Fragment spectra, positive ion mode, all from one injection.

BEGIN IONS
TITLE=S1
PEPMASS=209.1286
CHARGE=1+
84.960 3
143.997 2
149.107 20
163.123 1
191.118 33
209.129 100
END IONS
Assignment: Composition C11H17N2O2+; not identified further. Estimated probability 0.99. RT = 246 s.
Fragment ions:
m/z 149.107 C9H13N2+ (C2H4O2 lost)
m/z 191.118 C11H15N2O+ (H2O lost)
m/z 209.129 C11H17N2O2+ (precursor)

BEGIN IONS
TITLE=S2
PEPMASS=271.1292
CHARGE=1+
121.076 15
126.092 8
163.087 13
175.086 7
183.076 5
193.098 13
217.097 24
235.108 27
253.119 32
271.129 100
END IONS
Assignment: C12H19N2O5+; most likely C12H18N2O5 as [M+H]+. No structure assigned. Estimated probability 0.91. RT = 266 s.
Fragment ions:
m/z 121.076 C7H9N2+
m/z 126.092 C7H12NO+
m/z 163.087 C9H11N2O+
m/z 175.086 C10H11N2O+ (C2H8O4 lost)
m/z 183.076 C8H11N2O3+ (C4H8O2 lost)
m/z 193.098 C10H13N2O2+ (C2H6O3 lost)
m/z 217.097 C12H13N2O2+ (3 H2O lost)
m/z 235.108 C12H15N2O3+ (2 H2O lost)
m/z 253.119 C12H17N2O4+ (H2O lost)
m/z 271.129 C12H19N2O5+ (precursor)
Candidates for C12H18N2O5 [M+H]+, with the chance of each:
OCC(O)C=Cc1cnc(CC(O)C(O)CO)cn1 10%
none of these 90%

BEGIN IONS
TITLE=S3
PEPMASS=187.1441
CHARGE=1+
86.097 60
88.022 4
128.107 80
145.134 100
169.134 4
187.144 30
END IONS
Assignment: C9H18N2O2, seen as [M+H]+; assigned to N-(5-acetamidopentyl)acetamide, CC(=O)NCCCCCNC(C)=O. Likely class: Carboxylic acids and derivatives. Estimated probability 1.00. RT = 250 s.
Fragment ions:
m/z 86.097 C5H12N+
m/z 128.107 C7H14NO+ (*CCCCCNC(C)=O)
m/z 145.134 C7H17N2O+ (C2H2O lost)
m/z 169.134 C9H17N2O+ (H2O lost)
m/z 187.144 C9H19N2O2+ (precursor)
Candidates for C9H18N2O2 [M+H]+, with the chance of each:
N-(5-acetamidopentyl)acetamide, CC(=O)NCCCCCNC(C)=O 100%
none of these 0%

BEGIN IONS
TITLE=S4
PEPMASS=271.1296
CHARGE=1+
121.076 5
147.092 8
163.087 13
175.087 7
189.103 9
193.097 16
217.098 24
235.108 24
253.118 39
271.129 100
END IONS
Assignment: C12H19N2O5+; most likely C12H18N2O5 as [M+H]+. No structure assigned. Likely class: Diazines. Estimated probability 0.95. RT = 261 s.
Fragment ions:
m/z 121.076 C7H9N2+
m/z 147.092 C9H11N2+
m/z 163.087 C9H11N2O+
m/z 175.087 C10H11N2O+ (C2H8O4 lost)
m/z 189.103 C11H13N2O+ (CH6O4 lost)
m/z 193.097 C10H13N2O2+ (C2H6O3 lost)
m/z 217.098 C12H13N2O2+ (3 H2O lost)
m/z 235.108 C12H15N2O3+ (2 H2O lost)
m/z 253.118 C12H17N2O4+ (H2O lost)
m/z 271.129 C12H19N2O5+ (precursor)
Candidates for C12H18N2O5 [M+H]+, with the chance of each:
OCC(O)C=Cc1cnc(CC(O)C(O)CO)cn1 27%
none of these 73%

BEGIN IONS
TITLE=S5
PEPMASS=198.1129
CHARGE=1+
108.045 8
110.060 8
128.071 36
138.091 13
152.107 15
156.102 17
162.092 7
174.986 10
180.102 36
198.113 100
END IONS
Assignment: Composition C10H16NO3+; not identified further. May be an in-source fragment. Estimated probability 1.00. RT = 254 s.
Fragment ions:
m/z 108.045 C6H6NO+ (C4H10O2 lost)
m/z 110.060 C6H8NO+ (C4H8O2 lost)
m/z 128.071 C6H10NO2+ (C4H6O lost)
m/z 138.091 C8H12NO+ (C2H4O2 lost)
m/z 152.107 C9H14NO+ (CH2O2 lost)
m/z 156.102 C8H14NO2+ (C2H2O lost)
m/z 162.092 C10H12NO+ (2 H2O lost)
m/z 180.102 C10H14NO2+ (H2O lost)
m/z 198.113 C10H16NO3+ (precursor)

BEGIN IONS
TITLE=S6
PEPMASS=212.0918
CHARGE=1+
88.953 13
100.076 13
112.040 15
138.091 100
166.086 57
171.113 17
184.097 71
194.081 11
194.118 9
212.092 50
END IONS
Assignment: Composition C10H14NO4+; not identified further. Likely class: Carboxylic acids and derivatives. Estimated probability 1.00. RT = 249 s.
Fragment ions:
m/z 100.076 C5H10NO+
m/z 112.040 C5H6NO2+
m/z 138.091 C8H12NO+ (C2H2O3 lost)
m/z 166.086 C9H12NO2+ (CH2O2 lost)
m/z 184.097 C9H14NO3+ (CO lost)
m/z 194.081 C10H12NO3+ (H2O lost)
m/z 212.092 C10H14NO4+ (precursor)

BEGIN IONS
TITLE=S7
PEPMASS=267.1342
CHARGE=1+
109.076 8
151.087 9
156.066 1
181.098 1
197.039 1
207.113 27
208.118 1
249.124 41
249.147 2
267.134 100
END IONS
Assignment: Composition C13H19N2O4+; not identified further. Estimated probability 0.98. RT = 259 s.
Fragment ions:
m/z 109.076 C6H9N2+
m/z 151.087 C8H11N2O+
m/z 207.113 C11H15N2O2+ (C2H4O2 lost)
m/z 249.124 C13H17N2O3+ (H2O lost)
m/z 267.134 C13H19N2O4+ (precursor)

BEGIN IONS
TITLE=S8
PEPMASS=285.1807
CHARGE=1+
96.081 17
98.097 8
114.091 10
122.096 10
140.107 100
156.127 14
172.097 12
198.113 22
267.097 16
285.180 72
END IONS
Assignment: Composition C14H25N2O4+; not identified further. Estimated probability 0.98. RT = 250 s.
Fragment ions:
m/z 96.081 C6H10N+
m/z 98.097 C6H12N+
m/z 114.091 C6H12NO+
m/z 122.096 C8H12N+
m/z 140.107 C8H14NO+
m/z 172.097 C8H14NO3+
m/z 198.113 C10H16NO3+ (C4H9NO lost)
m/z 285.180 C14H25N2O4+ (precursor)

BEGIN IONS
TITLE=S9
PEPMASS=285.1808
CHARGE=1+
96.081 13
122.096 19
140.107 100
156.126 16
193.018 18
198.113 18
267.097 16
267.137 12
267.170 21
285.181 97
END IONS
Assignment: Composition C14H25N2O4+; not identified further. Estimated probability 0.98. RT = 245 s.
Fragment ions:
m/z 96.081 C6H10N+
m/z 122.096 C8H12N+
m/z 140.107 C8H14NO+
m/z 198.113 C10H16NO3+ (C4H9NO lost)
m/z 267.170 C14H23N2O3+ (H2O lost)
m/z 285.181 C14H25N2O4+ (precursor)

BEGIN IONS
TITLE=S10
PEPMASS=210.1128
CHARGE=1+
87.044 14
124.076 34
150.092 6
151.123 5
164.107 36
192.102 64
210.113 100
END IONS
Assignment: Composition C11H16NO3+; not identified further. Estimated probability 1.00. RT = 255 s.
Fragment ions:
m/z 87.044 C4H7O2+
m/z 124.076 C7H10NO+ (C4H6O2 lost)
m/z 150.092 C9H12NO+ (C2H4O2 lost)
m/z 164.107 C10H14NO+ (CH2O2 lost)
m/z 192.102 C11H14NO2+ (H2O lost)
m/z 210.113 C11H16NO3+ (precursor)

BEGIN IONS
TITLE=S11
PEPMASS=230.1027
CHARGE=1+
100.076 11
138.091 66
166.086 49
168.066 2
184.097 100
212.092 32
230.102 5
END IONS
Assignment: C10H16NO5+; most likely C10H15NO5 as [M+H]+. No structure assigned. Likely class: Carboxylic acids and derivatives. Estimated probability 0.88. RT = 265 s.
Fragment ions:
m/z 100.076 C5H10NO+
m/z 138.091 C8H12NO+ (C2H4O4 lost)
m/z 166.086 C9H12NO2+ (CH2O2 + H2O lost)
m/z 184.097 C9H14NO3+ (CH2O2 lost)
m/z 212.092 C10H14NO4+ (H2O lost)
m/z 230.102 C10H16NO5+ (precursor)
Candidates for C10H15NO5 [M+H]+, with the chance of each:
2-(2-oxopiperidin-1-yl)pentanedioic acid, O=C(O)CCC(C(=O)O)N1CCCCC1=O 44%
CC(C)C(C(=O)O)N1C(=O)CCC1C(=O)O (in silico) 8%
none of these 48%

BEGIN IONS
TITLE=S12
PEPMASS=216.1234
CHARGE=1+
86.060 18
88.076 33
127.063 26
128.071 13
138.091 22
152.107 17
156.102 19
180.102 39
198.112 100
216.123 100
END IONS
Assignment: C10H18NO4+; most likely C10H17NO4 as [M+H]+. No structure assigned. Estimated probability 0.98. RT = 256 s.
Fragment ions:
m/z 86.060 C4H8NO+
m/z 88.076 C4H10NO+
m/z 128.071 C6H10NO2+ (C4H8O2 lost)
m/z 138.091 C8H12NO+ (C2H6O3 lost)
m/z 152.107 C9H14NO+ (CH2O2 + H2O lost)
m/z 156.102 C8H14NO2+ (C2H4O2 lost)
m/z 180.102 C10H14NO2+ (2 H2O lost)
m/z 198.112 C10H16NO3+ (H2O lost)
m/z 216.123 C10H18NO4+ (precursor)

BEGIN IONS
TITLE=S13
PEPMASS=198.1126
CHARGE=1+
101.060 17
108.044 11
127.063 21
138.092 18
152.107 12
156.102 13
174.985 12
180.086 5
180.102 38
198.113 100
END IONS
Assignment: Composition C10H16NO3+; not identified further. May be an in-source fragment. Estimated probability 1.00. RT = 249 s.
Fragment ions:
m/z 101.060 C5H9O2+ (C5H7NO lost)
m/z 108.044 C6H6NO+ (C4H10O2 lost)
m/z 138.092 C8H12NO+ (C2H4O2 lost)
m/z 152.107 C9H14NO+ (CH2O2 lost)
m/z 156.102 C8H14NO2+ (C2H2O lost)
m/z 180.102 C10H14NO2+ (H2O lost)
m/z 198.113 C10H16NO3+ (precursor)

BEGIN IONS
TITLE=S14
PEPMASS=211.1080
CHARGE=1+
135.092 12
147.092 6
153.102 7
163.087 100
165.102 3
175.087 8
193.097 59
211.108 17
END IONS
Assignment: Composition C10H15N2O3+; not identified further. Estimated probability 1.00. RT = 261 s.
Fragment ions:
m/z 135.092 C8H11N2+ (C2H4O3 lost)
m/z 147.092 C9H11N2+ (CH2O2 + H2O lost)
m/z 153.102 C8H13N2O+ (C2H2O2 lost)
m/z 163.087 C9H11N2O+ (CH4O2 lost)
m/z 175.087 C10H11N2O+ (2 H2O lost)
m/z 193.097 C10H13N2O2+ (H2O lost)
m/z 211.108 C10H15N2O3+ (precursor)

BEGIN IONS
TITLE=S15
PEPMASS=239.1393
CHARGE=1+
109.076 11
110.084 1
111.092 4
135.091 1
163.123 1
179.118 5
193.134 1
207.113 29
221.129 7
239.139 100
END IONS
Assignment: C12H19N2O3+; most likely C12H18N2O3 as [M+H]+. No structure assigned. Estimated probability 0.72. RT = 257 s.
Fragment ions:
m/z 109.076 C6H9N2+
m/z 111.092 C6H11N2+
m/z 163.123 C10H15N2+ (C2H4O3 lost)
m/z 179.118 C10H15N2O+ (C2H4O2 lost)
m/z 193.134 C11H17N2O+ (CH2O2 lost)
m/z 207.113 C11H15N2O2+ (CH4O lost)
m/z 221.129 C12H17N2O2+ (H2O lost)
m/z 239.139 C12H19N2O3+ (precursor)

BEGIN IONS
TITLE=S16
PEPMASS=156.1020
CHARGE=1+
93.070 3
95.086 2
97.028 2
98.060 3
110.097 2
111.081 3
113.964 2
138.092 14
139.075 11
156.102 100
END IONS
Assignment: Composition C8H14NO2+; not identified further. Estimated probability 1.00. RT = 251 s.
Fragment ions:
m/z 93.070 C7H9+ (CH5NO2 lost)
m/z 95.086 C7H11+ (CH3NO2 lost)
m/z 97.028 C5H5O2+ (C3H9N lost)
m/z 98.060 C5H8NO+ (C3H6O lost)
m/z 110.097 C7H12N+ (CH2O2 lost)
m/z 111.081 C7H11O+ (CH3NO lost)
m/z 138.092 C8H12NO+ (H2O lost)
m/z 139.075 C8H11O2+ (NH3 lost)
m/z 156.102 C8H14NO2+ (precursor)

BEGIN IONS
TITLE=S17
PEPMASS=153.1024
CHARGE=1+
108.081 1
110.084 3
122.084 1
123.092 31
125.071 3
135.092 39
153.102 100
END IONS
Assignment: Composition C8H13N2O+; not identified further. Estimated probability 1.00. RT = 266 s.
Fragment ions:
m/z 123.092 C7H11N2+ (CH2O lost)
m/z 125.071 C6H9N2O+ (C2H4 lost)
m/z 135.092 C8H11N2+ (H2O lost)
m/z 153.102 C8H13N2O+ (precursor)

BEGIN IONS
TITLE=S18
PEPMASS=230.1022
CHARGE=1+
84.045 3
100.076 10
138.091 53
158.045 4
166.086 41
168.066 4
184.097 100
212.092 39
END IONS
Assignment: C10H16NO5+; most likely C10H15NO5 as [M+H]+. No structure assigned. Likely class: Carboxylic acids and derivatives. Estimated probability 0.88. RT = 251 s.
Fragment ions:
m/z 100.076 C5H10NO+
m/z 138.091 C8H12NO+ (C2H4O4 lost)
m/z 158.045 C6H8NO4+ (C4H8O lost)
m/z 166.086 C9H12NO2+ (CH2O2 + H2O lost)
m/z 168.066 C8H10NO3+ (C2H6O2 lost)
m/z 184.097 C9H14NO3+ (CH2O2 lost)
m/z 212.092 C10H14NO4+ (H2O lost)
Candidates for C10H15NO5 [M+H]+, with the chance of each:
2-(2-oxopiperidin-1-yl)pentanedioic acid, O=C(O)CCC(C(=O)O)N1CCCCC1=O 44%
CC(C)C(C(=O)O)N1C(=O)CCC1C(=O)O (in silico) 8%
none of these 48%

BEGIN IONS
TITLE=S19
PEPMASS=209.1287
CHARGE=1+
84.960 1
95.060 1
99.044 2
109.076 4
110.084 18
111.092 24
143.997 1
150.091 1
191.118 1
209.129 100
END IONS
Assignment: Composition C11H17N2O2+; not identified further. Likely class: Azoles. Estimated probability 0.99. RT = 262 s.
Fragment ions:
m/z 99.044 C5H7O2+
m/z 109.076 C6H9N2+
m/z 111.092 C6H11N2+ (C5H6O2 lost)
m/z 209.129 C11H17N2O2+ (precursor)

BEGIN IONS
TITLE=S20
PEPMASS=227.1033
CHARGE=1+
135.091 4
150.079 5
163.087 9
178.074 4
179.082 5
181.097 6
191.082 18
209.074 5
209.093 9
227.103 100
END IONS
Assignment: C10H15N2O4+; most likely C10H14N2O4 as [M+H]+. No structure assigned. Estimated probability 0.92. RT = 261 s.
Fragment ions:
m/z 135.091 C8H11N2+ (C2H4O4 lost)
m/z 150.079 C8H10N2O+•
m/z 163.087 C9H11N2O+ (CH2O2 + H2O lost)
m/z 178.074 C9H10N2O2+•
m/z 179.082 C9H11N2O2+ (CH4O2 lost)
m/z 181.097 C9H13N2O2+ (CH2O2 lost)
m/z 191.082 C10H11N2O2+ (2 H2O lost)
m/z 209.093 C10H13N2O3+ (H2O lost)
m/z 227.103 C10H15N2O4+ (precursor)

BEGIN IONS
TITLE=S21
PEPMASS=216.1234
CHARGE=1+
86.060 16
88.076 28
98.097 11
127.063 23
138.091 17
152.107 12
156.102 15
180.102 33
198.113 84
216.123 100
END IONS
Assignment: C10H18NO4+; most likely C10H17NO4 as [M+H]+. No structure assigned. Estimated probability 0.98. RT = 245 s.
Fragment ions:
m/z 86.060 C4H8NO+
m/z 88.076 C4H10NO+
m/z 98.097 C6H12N+
m/z 138.091 C8H12NO+ (C2H6O3 lost)
m/z 152.107 C9H14NO+ (CH2O2 + H2O lost)
m/z 156.102 C8H14NO2+ (C2H4O2 lost)
m/z 180.102 C10H14NO2+ (2 H2O lost)
m/z 198.113 C10H16NO3+ (H2O lost)
m/z 216.123 C10H18NO4+ (precursor)

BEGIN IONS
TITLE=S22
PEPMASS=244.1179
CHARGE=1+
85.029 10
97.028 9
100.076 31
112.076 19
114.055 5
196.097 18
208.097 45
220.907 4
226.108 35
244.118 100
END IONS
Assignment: Composition C11H18NO5+; not identified further. Likely class: Organooxygen compounds. Estimated probability 0.99. RT = 253 s.
Fragment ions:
m/z 85.029 C4H5O2+
m/z 97.028 C5H5O2+
m/z 100.076 C5H10NO+
m/z 112.076 C6H10NO+
m/z 114.055 C5H8NO2+
m/z 196.097 C10H14NO3+ (CH4O2 lost)
m/z 208.097 C11H14NO3+ (2 H2O lost)
m/z 226.108 C11H16NO4+ (H2O lost)
m/z 244.118 C11H18NO5+ (precursor)
Candidates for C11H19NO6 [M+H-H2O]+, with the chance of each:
O=C1CCCCN1CC1(O)OC(CO)C(O)C1O (in silico) 9%
O=C1CCCCN1CC1(O)OCC(O)C(O)C1O (in silico) 4%
none of these 87%

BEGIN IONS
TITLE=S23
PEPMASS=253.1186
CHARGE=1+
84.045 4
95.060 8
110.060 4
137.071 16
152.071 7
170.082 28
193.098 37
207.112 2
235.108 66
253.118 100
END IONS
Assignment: Composition C12H17N2O4+; not identified further. Estimated probability 0.98. RT = 245 s.
Fragment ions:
m/z 84.045 C4H6NO+
m/z 95.060 C5H7N2+
m/z 110.060 C6H8NO+
m/z 137.071 C7H9N2O+
m/z 152.071 C8H10NO2+
m/z 170.082 C8H12NO3+ (C4H5NO lost)
m/z 193.098 C10H13N2O2+ (C2H4O2 lost)
m/z 235.108 C12H15N2O3+ (H2O lost)
m/z 253.118 C12H17N2O4+ (precursor)
Candidates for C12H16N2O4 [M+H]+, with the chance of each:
3-ethyl-2,5-pyrazinedipropanoic acid, CCc1nc(CCC(=O)O)cnc1CCC(=O)O 19%
CC(=O)CC(=O)CN=CC=NCC(=O)CC(C)=O 8%
none of these 73%

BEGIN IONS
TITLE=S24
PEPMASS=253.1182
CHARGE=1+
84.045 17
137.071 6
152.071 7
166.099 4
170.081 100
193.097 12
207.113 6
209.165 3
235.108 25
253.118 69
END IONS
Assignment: Composition C12H17N2O4+; not identified further. Estimated probability 0.98. RT = 255 s.
Fragment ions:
m/z 84.045 C4H6NO+
m/z 137.071 C7H9N2O+
m/z 152.071 C8H10NO2+
m/z 170.081 C8H12NO3+ (C4H5NO lost)
m/z 193.097 C10H13N2O2+ (C2H4O2 lost)
m/z 207.113 C11H15N2O2+ (CH2O2 lost)
m/z 235.108 C12H15N2O3+ (H2O lost)
m/z 253.118 C12H17N2O4+ (precursor)
Candidates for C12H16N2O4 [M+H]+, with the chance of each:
3-ethyl-2,5-pyrazinedipropanoic acid, CCc1nc(CCC(=O)O)cnc1CCC(=O)O 19%
CC(=O)CC(=O)CN=CC=NCC(=O)CC(C)=O 8%
none of these 73%

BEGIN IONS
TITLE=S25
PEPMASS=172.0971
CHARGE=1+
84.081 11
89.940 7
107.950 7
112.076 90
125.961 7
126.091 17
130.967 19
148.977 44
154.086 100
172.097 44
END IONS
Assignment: C8H14NO3+; most likely C8H13NO3 as [M+H]+. No structure assigned. Estimated probability 0.92. RT = 258 s.
Fragment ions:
m/z 84.081 C5H10N+ (C3H4O3 lost)
m/z 112.076 C6H10NO+ (C2H4O2 lost)
m/z 126.091 C7H12NO+ (CH2O2 lost)
m/z 154.086 C8H12NO2+ (H2O lost)
m/z 172.097 C8H14NO3+ (precursor)

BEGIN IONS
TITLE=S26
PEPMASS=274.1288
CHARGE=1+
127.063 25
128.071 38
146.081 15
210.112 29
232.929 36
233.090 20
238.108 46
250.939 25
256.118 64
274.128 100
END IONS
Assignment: C12H20NO6+; most likely C12H19NO6 as [M+H]+. No structure assigned. Estimated probability 0.89. RT = 258 s.
Fragment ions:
m/z 128.071 C6H10NO2+
m/z 146.081 C6H12NO3+
m/z 210.112 C11H16NO3+ (CH2O2 + H2O lost)
m/z 238.108 C12H16NO4+ (2 H2O lost)
m/z 256.118 C12H18NO5+ (H2O lost)
m/z 274.128 C12H20NO6+ (precursor)

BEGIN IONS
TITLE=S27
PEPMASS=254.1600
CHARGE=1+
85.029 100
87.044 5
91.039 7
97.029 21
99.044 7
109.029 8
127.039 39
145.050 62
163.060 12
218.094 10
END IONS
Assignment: C10H24NO6+; most likely C10H20O6 as [M+NH4]+. No structure assigned. Estimated probability 0.99. RT = 252 s.
Fragment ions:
m/z 85.029 C4H5O2+
m/z 87.044 C4H7O2+
m/z 91.039 C3H7O3+
m/z 97.029 C5H5O2+
m/z 99.044 C5H7O2+
m/z 109.029 C6H5O2+
m/z 127.039 C6H7O3+
Candidates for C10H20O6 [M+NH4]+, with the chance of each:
Butyl-a-glucopyranoside, CCCCOC1OC(CO)C(O)C(O)C1O 15%
2-butan-2-yloxy-6-(hydroxymethyl)oxane-3,4,5-triol, CCC(C)OC1OC(CO)C(O)C(O)C1O 9%
2-(hydroxymethyl)-6-(2-methylpropoxy)oxane-3,4,5-triol, CC(C)COC1OC(CO)C(O)C(O)C1O 7%
n-butyl-beta-d-fructopyranoside, CCCCOC1(CO)OCC(O)C(O)C1O 3%
none of these 66%

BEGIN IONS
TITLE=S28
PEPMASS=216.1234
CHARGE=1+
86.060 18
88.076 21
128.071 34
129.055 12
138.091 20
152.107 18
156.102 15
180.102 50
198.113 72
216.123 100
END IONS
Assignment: C10H18NO4+; most likely C10H17NO4 as [M+H]+. No structure assigned. Estimated probability 0.97. RT = 267 s.
Fragment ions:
m/z 86.060 C4H8NO+
m/z 88.076 C4H10NO+
m/z 128.071 C6H10NO2+ (C4H8O2 lost)
m/z 129.055 C6H9O3+ (C4H9NO lost)
m/z 138.091 C8H12NO+ (C2H6O3 lost)
m/z 152.107 C9H14NO+ (CH2O2 + H2O lost)
m/z 156.102 C8H14NO2+ (C2H4O2 lost)
m/z 180.102 C10H14NO2+ (2 H2O lost)
m/z 198.113 C10H16NO3+ (H2O lost)
m/z 216.123 C10H18NO4+ (precursor)

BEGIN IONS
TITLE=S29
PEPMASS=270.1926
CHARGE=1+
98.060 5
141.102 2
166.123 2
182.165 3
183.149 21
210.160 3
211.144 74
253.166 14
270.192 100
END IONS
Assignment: Composition C12H24N5O2+; not identified further. Likely class: Carboxylic acids and derivatives. Estimated probability 1.00. RT = 258 s.
Fragment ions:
m/z 98.060 C5H8NO+
m/z 182.165 C10H20N3+ (C2H4N2O2 lost)
m/z 183.149 C10H19N2O+ (C2H5N3O lost)
m/z 211.144 C11H19N2O2+ (CH5N3 lost)
m/z 253.166 C12H21N4O2+ (NH3 lost)
m/z 270.192 C12H24N5O2+ (precursor)

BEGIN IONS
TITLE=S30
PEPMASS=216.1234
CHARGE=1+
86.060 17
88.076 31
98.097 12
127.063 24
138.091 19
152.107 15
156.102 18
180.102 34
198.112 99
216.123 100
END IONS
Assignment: C10H18NO4+; most likely C10H17NO4 as [M+H]+. No structure assigned. Estimated probability 0.98. RT = 251 s.
Fragment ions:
m/z 86.060 C4H8NO+
m/z 88.076 C4H10NO+
m/z 98.097 C6H12N+
m/z 138.091 C8H12NO+ (C2H6O3 lost)
m/z 152.107 C9H14NO+ (CH2O2 + H2O lost)
m/z 156.102 C8H14NO2+ (C2H4O2 lost)
m/z 180.102 C10H14NO2+ (2 H2O lost)
m/z 198.112 C10H16NO3+ (H2O lost)
m/z 216.123 C10H18NO4+ (precursor)

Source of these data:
Source: Fusarium culmorum
Acquired on: Q-Exactive
Preparation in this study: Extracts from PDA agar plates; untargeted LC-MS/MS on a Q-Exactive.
Treatment: monoculture
Medium: PDA agar
Study: Fusarium - Serratia Interaction
Tags: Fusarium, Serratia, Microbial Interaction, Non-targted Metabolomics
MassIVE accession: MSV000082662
